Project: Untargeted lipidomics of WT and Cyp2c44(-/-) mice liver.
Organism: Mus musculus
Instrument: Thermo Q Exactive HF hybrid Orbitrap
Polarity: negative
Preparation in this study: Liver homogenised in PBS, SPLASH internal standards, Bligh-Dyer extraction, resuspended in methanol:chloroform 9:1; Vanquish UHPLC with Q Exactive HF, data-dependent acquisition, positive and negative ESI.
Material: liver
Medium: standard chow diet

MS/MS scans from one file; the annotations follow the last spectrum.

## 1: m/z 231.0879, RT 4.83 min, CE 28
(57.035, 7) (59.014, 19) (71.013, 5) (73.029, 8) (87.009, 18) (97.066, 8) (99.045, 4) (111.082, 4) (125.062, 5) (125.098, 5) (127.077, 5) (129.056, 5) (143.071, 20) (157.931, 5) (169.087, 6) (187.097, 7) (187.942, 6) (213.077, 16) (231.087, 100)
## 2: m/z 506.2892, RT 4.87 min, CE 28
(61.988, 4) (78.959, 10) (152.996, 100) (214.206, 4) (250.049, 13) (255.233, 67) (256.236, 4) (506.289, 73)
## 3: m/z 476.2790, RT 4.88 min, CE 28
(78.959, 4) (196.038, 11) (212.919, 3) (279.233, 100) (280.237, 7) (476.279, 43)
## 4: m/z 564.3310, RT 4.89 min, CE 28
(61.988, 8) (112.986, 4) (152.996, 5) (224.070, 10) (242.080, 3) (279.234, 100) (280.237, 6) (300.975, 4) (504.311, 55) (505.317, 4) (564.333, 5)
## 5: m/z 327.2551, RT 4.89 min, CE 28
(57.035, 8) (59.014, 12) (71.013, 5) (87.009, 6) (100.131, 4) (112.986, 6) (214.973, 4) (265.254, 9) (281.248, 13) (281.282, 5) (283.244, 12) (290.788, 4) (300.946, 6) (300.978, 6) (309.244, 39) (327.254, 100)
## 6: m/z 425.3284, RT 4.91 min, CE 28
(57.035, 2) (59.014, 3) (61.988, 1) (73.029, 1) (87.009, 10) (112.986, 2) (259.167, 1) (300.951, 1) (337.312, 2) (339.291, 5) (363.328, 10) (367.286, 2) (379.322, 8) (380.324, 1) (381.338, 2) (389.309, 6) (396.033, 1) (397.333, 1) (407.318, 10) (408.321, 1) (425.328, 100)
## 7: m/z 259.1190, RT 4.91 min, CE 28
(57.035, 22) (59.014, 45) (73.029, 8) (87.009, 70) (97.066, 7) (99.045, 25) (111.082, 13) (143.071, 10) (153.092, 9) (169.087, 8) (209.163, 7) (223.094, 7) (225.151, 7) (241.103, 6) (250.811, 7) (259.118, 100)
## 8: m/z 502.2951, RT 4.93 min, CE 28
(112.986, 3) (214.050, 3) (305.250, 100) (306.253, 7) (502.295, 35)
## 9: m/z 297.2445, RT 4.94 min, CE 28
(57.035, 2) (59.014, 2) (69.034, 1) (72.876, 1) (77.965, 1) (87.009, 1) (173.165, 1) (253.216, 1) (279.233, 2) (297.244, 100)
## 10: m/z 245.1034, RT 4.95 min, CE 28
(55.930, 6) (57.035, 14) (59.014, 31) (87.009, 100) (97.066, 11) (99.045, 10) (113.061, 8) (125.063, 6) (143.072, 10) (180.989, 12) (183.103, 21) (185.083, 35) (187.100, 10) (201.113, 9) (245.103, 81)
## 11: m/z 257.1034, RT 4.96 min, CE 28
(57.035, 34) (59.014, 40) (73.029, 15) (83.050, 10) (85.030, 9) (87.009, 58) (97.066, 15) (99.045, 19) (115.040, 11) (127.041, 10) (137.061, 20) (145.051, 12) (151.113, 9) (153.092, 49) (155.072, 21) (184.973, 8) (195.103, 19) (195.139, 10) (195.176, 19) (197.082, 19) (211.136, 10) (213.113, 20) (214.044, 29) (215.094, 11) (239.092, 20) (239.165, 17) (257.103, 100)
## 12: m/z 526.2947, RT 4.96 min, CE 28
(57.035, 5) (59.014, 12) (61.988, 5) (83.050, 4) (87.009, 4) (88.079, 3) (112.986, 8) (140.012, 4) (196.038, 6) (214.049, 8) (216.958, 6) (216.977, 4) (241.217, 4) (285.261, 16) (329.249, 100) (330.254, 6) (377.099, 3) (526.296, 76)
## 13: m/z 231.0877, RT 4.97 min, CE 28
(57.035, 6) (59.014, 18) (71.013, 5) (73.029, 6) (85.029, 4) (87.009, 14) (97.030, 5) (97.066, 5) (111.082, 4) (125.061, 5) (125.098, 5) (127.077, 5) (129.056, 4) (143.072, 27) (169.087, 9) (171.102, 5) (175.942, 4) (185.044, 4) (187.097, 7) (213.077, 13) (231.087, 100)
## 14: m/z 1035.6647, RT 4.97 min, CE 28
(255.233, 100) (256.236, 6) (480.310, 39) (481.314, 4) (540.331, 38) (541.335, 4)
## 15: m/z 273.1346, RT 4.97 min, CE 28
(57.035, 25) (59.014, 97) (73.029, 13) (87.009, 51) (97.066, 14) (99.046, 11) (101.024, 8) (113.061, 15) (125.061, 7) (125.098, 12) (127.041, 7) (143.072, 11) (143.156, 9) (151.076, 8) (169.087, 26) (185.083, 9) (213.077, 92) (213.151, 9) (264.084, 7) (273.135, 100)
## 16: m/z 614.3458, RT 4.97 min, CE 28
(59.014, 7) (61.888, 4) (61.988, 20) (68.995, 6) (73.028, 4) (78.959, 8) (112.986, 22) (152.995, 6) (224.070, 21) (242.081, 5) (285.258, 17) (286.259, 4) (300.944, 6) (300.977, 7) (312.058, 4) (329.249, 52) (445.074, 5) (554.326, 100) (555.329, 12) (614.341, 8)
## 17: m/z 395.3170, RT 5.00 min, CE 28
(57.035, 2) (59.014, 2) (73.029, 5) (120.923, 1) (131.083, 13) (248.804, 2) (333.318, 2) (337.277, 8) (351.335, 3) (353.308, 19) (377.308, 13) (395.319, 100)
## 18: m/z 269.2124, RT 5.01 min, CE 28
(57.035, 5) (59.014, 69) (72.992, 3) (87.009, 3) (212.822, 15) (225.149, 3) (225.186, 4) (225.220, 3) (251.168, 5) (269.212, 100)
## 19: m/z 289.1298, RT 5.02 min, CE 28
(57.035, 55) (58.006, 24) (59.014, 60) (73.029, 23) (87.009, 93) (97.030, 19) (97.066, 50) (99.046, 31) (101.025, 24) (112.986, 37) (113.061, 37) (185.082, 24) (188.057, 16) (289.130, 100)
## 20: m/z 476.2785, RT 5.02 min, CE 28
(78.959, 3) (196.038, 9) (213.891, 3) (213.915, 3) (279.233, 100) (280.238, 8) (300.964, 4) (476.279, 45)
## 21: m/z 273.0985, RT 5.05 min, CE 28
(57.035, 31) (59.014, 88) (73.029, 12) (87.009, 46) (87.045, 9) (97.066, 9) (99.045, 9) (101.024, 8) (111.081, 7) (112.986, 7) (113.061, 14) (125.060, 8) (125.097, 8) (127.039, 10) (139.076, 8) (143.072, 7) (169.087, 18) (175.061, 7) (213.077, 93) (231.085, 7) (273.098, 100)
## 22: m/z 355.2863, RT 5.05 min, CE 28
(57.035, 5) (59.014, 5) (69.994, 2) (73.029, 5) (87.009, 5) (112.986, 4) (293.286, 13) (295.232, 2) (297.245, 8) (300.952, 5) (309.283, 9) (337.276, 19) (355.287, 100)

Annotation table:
1 (231.0879): Ion formula C10H15O6-; adduct and structure open.
Peak assignments: 231.087 = C10H15O6- precursor; 213.077 = C10H13O5- (H2O lost); 169.087 = C9H13O3- (CH2O3 lost); 143.071 = C7H11O3- (C3H4O3 lost); 129.056 = C6H9O3- (C4H6O3 lost); 127.077 = C7H11O2- (C3H4O4 lost); 125.098 = C8H13O- (C2H2O5 lost); 125.062 = C7H9O2- (C3H6O4 lost); 111.082 = C7H11O- (C3H4O5 lost); 99.045 = C5H7O2- (C5H8O4 lost); 97.066 = C6H9O- (C4H6O5 lost); 87.009 = C3H3O3- (C7H12O3 lost); 73.029 = C3H5O2- (C7H10O4 lost); 59.014 = C2H3O2- (C8H12O4 lost); 57.035 = C3H5O- (C7H10O5 lost)
2 (506.2892): Likely formula C24H46NO8P ([M-H]-, ion C24H45NO8P-). Class: Glycerophospholipids. Estimated probability 0.91.
Peak assignments: 506.289 = C24H45NO8P- precursor; 255.233 = C16H31O2-; 250.049 = C8H13NO6P-; 152.996 = C3H6O5P-; 78.959 = O3P-
Ranked candidates for C24H46NO8P [M-H]-: CCCCCCCCCCCCCCCC(=O)OCC(COP(=O)(O)O)OC(=O)C1CCCN1 (in silico), p=7%; CCCCCCCCCCCCCCCC(=O)OCC(O)COP(=O)(O)OCCN=CCC=O (in silico), p=5%; C=CC(=O)NCCOP(=O)(O)OCC(O)COC(=O)CCCCCCCCCCCCCCC (in silico), p=4%; not listed, p=84%
3 (476.2790): Level 3: LPE 18:2 | C23H44NO7P | [M-H]-. Double-bond position and branching are not determined.
Peak assignments: 476.279 = C23H43NO7P- precursor; 279.233 = C18H31O2- (C5H12NO5P lost); 196.038 = C5H11NO5P-; 78.959 = O3P-
4 (564.3310): Fragments are those of a lysophosphatidylcholine. Mass fits LPC 18:2, C26H50NO7P, as [M+HCOO]-.
Peak assignments: 564.333 = C27H51NO9P- precursor; 504.311 = C25H47NO7P- (C2H4O2 lost); 279.234 = C18H31O2-; 224.070 = C7H15NO5P-; 152.996 = C3H6O5P-
5 (327.2551): Ion formula C19H35O4-; adduct and structure open. Estimated probability 0.99.
Peak assignments: 327.254 = C19H35O4- precursor; 309.244 = C19H33O3- (H2O lost); 281.248 = C18H33O2- (CH2O2 lost); 265.254 = C18H33O- (CH2O3 lost); 87.009 = C3H3O3-; 59.014 = C2H3O2-; 57.035 = C3H5O-
6 (425.3284): Ion formula C25H45O5-; adduct and structure open. Estimated probability 1.00.
Peak assignments: 425.328 = C25H45O5- precursor; 407.318 = C25H43O4- (H2O lost); 397.333 = C24H45O4- (CO lost); 381.338 = C24H45O3- (CO2 lost); 379.322 = C24H43O3- (CH2O2 lost); 367.286 = C22H39O4- (C3H6O lost); 363.328 = C24H43O2- (CH2O3 lost); 339.291 = C21H39O3- (C4H6O2 lost); 337.312 = C22H41O2- (C3H4O3 lost); 87.009 = C3H3O3-; 73.029 = C3H5O2-; 59.014 = C2H3O2-; 57.035 = C3H5O-
7 (259.1190): Ion formula C12H19O6-; adduct and structure open.
Peak assignments: 259.118 = C12H19O6- precursor; 169.087 = C9H13O3- (C3H6O3 lost); 153.092 = C9H13O2- (C3H6O4 lost); 143.071 = C7H11O3- (C5H8O3 lost); 111.082 = C7H11O- (C5H8O5 lost); 99.045 = C5H7O2- (C7H12O4 lost); 97.066 = C6H9O- (C6H10O5 lost); 87.009 = C3H3O3- (C9H16O3 lost); 73.029 = C3H5O2- (C9H14O4 lost); 59.014 = C2H3O2-; 57.035 = C3H5O-
8 (502.2951): LPE 20:3, C25H46NO7P, [M-H]-; lysophosphatidylethanolamine by its class-specific fragments.
Peak assignments: 502.295 = C25H45NO7P- precursor; 305.250 = C20H33O2- (C5H12NO5P lost)
9 (297.2445): Ion formula C18H33O3-; adduct and structure open.
Peak assignments: 297.244 = C18H33O3- precursor; 279.233 = C18H31O2- (H2O lost); 87.009 = C3H3O3-; 69.034 = C4H5O-; 59.014 = C2H3O2-; 57.035 = C3H5O-
10 (245.1034): Ion formula C11H17O6-; adduct and structure open.
Peak assignments: 245.103 = C11H17O6- precursor; 201.113 = C10H17O4- (CO2 lost); 185.083 = C9H13O4- (C2H4O2 lost); 183.103 = C10H15O3- (CH2O3 lost); 143.072 = C7H11O3- (C4H6O3 lost); 113.061 = C6H9O2- (C5H8O4 lost); 99.045 = C5H7O2- (C6H10O4 lost); 97.066 = C6H9O- (C5H8O5 lost); 87.009 = C3H3O3- (C8H14O3 lost); 59.014 = C2H3O2- (C9H14O4 lost); 57.035 = C3H5O- (C8H12O5 lost)
11 (257.1034): Ion formula C12H17O6-; adduct and structure open. Estimated probability 0.99.
Peak assignments: 257.103 = C12H17O6- precursor; 239.092 = C12H15O5- (H2O lost); 213.113 = C11H17O4- (CO2 lost); 197.082 = C10H13O4- (C2H4O2 lost); 195.103 = C11H15O3- (CH2O3 lost); 155.072 = C8H11O3- (C4H6O3 lost); 153.092 = C9H13O2- (C3H4O4 lost); 151.113 = C10H15O- (C2H2O5 lost); 145.051 = C6H9O4- (C6H8O2 lost); 137.061 = C8H9O2- (C4H8O4 lost); 127.041 = C6H7O3- (C6H10O3 lost); 115.040 = C5H7O3- (C7H10O3 lost); 99.045 = C5H7O2- (C7H10O4 lost); 97.066 = C6H9O- (C6H8O5 lost); 87.009 = C3H3O3- (C9H14O3 lost); 85.030 = C4H5O2- (C8H12O4 lost); 83.050 = C5H7O- (C7H10O5 lost); 73.029 = C3H5O2- (C9H12O4 lost); 59.014 = C2H3O2- (C10H14O4 lost); 57.035 = C3H5O-
12 (526.2947): Level 3: LPE 22:5 | C27H46NO7P | [M-H]-.
Peak assignments: 526.296 = C27H45NO7P- precursor; 329.249 = C22H33O2- (C5H12NO5P lost); 241.217 = C15H29O2-; 214.049 = C5H13NO6P-; 196.038 = C5H11NO5P-; 59.014 = C2H3O2-; 57.035 = C3H5O-
13 (231.0877): Ion formula C10H15O6-; adduct and structure open. Estimated probability 1.00.
Peak assignments: 231.087 = C10H15O6- precursor; 213.077 = C10H13O5- (H2O lost); 187.097 = C9H15O4- (CO2 lost); 169.087 = C9H13O3- (CH2O3 lost); 143.072 = C7H11O3- (C3H4O3 lost); 129.056 = C6H9O3- (C4H6O3 lost); 127.077 = C7H11O2- (C3H4O4 lost); 125.098 = C8H13O- (C2H2O5 lost); 125.061 = C7H9O2- (C3H6O4 lost); 111.082 = C7H11O- (C3H4O5 lost); 97.066 = C6H9O- (C4H6O5 lost); 97.030 = C5H5O2- (C5H10O4 lost); 87.009 = C3H3O3- (C7H12O3 lost); 85.029 = C4H5O2- (C6H10O4 lost); 73.029 = C3H5O2- (C7H10O4 lost); 71.013 = C3H3O2- (C7H12O4 lost); 59.014 = C2H3O2- (C8H12O4 lost); 57.035 = C3H5O- (C7H10O5 lost)
14 (1035.6647): Unknown.
15 (273.1346): Ion formula C13H21O6-; adduct and structure open. Estimated probability 1.00.
Peak assignments: 273.135 = C13H21O6- precursor; 213.077 = C10H13O5- (C3H8O lost); 185.083 = C9H13O4- (C4H8O2 lost); 169.087 = C9H13O3- (C4H8O3 lost); 151.076 = C9H11O2- (C4H10O4 lost); 143.072 = C7H11O3- (C6H10O3 lost); 127.041 = C6H7O3- (C7H14O3 lost); 125.098 = C8H13O- (C5H8O5 lost); 125.061 = C7H9O2- (C6H12O4 lost); 113.061 = C6H9O2- (C7H12O4 lost); 101.024 = C4H5O3- (C9H16O3 lost); 99.046 = C5H7O2- (C8H14O4 lost); 97.066 = C6H9O- (C7H12O5 lost); 87.009 = C3H3O3- (C10H18O3 lost); 73.029 = C3H5O2-; 59.014 = C2H3O2-; 57.035 = C3H5O-
16 (614.3458): [M+HCOO]- of LPC 22:5, C30H52NO7P (rule-based lipid annotation). Double-bond position and branching are not determined.
Peak assignments: 614.341 = C31H53NO9P- precursor; 554.326 = C29H49NO7P- (C2H4O2 lost); 329.249 = C22H33O2-; 300.977 = C10H6O9P-; 242.081 = C7H17NO6P-; 224.070 = C7H15NO5P-; 152.995 = C3H6O5P-; 78.959 = O3P-; 59.014 = C2H3O2-
17 (395.3170): Ion formula C24H43O4-; adduct and structure open. Estimated probability 1.00.
Peak assignments: 395.319 = C24H43O4- precursor; 377.308 = C24H41O3- (H2O lost); 353.308 = C22H41O3- (C2H2O lost); 73.029 = C3H5O2-; 59.014 = C2H3O2-; 57.035 = C3H5O-
18 (269.2124): Ion formula C16H29O3-; adduct and structure open. Estimated probability 0.99.
Peak assignments: 269.212 = C16H29O3- precursor; 225.186 = C14H25O2- (C2H4O lost); 225.149 = C13H21O3- (C3H8 lost); 87.009 = C3H3O3- (C13H26 lost); 59.014 = C2H3O2-; 57.035 = C3H5O-
19 (289.1298): Best ion formula, uncertain: C13H21O7-.
Peak assignments: 289.130 = C13H21O7- precursor; 185.082 = C9H13O4- (C4H8O3 lost); 113.061 = C6H9O2- (C7H12O5 lost); 101.025 = C4H5O3- (C9H16O4 lost); 99.046 = C5H7O2- (C8H14O5 lost); 97.066 = C6H9O- (C7H12O6 lost); 97.030 = C5H5O2- (C8H16O5 lost); 87.009 = C3H3O3-; 73.029 = C3H5O2-; 59.014 = C2H3O2-; 57.035 = C3H5O-
20 (476.2785): Fragments are those of a lysophosphatidylethanolamine. Mass fits LPE 18:2, C23H44NO7P, as [M-H]-.
Peak assignments: 476.279 = C23H43NO7P- precursor; 279.233 = C18H31O2- (C5H12NO5P lost); 196.038 = C5H11NO5P-
21 (273.0985): Ion formula C12H17O7-; adduct and structure open. Estimated probability 0.99.
Peak assignments: 273.098 = C12H17O7- precursor; 213.077 = C10H13O5- (C2H4O2 lost); 175.061 = C7H11O5- (C5H6O2 lost); 169.087 = C9H13O3- (C3H4O4 lost); 143.072 = C7H11O3- (C5H6O4 lost); 139.076 = C8H11O2- (C4H6O5 lost); 125.097 = C8H13O- (C4H4O6 lost); 125.060 = C7H9O2- (C5H8O5 lost); 113.061 = C6H9O2- (C6H8O5 lost); 111.081 = C7H11O- (C5H6O6 lost); 101.024 = C4H5O3- (C8H12O4 lost); 99.045 = C5H7O2- (C7H10O5 lost); 97.066 = C6H9O- (C6H8O6 lost); 87.045 = C4H7O2- (C8H10O5 lost); 87.009 = C3H3O3- (C9H14O4 lost); 73.029 = C3H5O2-; 59.014 = C2H3O2-; 57.035 = C3H5O-
22 (355.2863): Ion formula C21H39O4-; adduct and structure open.
Peak assignments: 355.287 = C21H39O4- precursor; 337.276 = C21H37O3- (H2O lost); 297.245 = C18H33O3- (C3H6O lost); 293.286 = C20H37O- (CH2O3 lost); 87.009 = C3H3O3-; 73.029 = C3H5O2-; 59.014 = C2H3O2-; 57.035 = C3H5O-
